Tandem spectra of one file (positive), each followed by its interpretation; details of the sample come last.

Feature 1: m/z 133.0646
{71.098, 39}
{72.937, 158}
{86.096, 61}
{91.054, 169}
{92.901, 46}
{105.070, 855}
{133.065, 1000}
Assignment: Composition C9H9O+; not identified further. Elutes at 217 s.
Assigned peaks: 91.054 C7H7+ (C2H2O lost); 105.070 C8H9+ (CO lost); 133.065 C9H9O+ (precursor)

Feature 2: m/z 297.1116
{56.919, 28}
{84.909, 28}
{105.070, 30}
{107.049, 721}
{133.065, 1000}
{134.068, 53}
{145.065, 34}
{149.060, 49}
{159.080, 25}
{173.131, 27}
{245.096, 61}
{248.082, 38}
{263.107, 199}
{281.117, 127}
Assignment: Composition C18H17O4+; not identified further. Elutes at 215 s.
Assigned peaks: 107.049 C7H7O+; 133.065 C9H9O+; 149.060 C9H9O2+

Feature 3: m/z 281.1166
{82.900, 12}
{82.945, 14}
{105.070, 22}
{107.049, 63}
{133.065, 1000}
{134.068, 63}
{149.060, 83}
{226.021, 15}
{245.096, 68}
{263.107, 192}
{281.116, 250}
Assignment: Composition C18H17O3+; not identified further. Elutes at 216 s.
Structure candidates for C18H18O4 [M+H-H2O]+, most likely first: 0.30 Enterolactone, O=C1OCC(Cc2cccc(O)c2)C1Cc1cccc(O)c1; 0.70 not listed
Assigned peaks: 107.049 C7H7O+; 133.065 C9H9O+; 149.060 C9H9O2+; 245.096 C18H13O+ (2 H2O lost); 263.107 C18H15O2+ (H2O lost); 281.116 C18H17O3+ (precursor)

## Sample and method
Species: Rattus
Acquired on: Q Exactive
Preparation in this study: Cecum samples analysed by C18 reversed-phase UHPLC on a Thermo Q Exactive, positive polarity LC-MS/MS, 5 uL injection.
Material: cecum
Method: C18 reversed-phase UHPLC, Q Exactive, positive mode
Title: SEED - Rat Cecum
Tags: SEED, CMI, rat, cecum
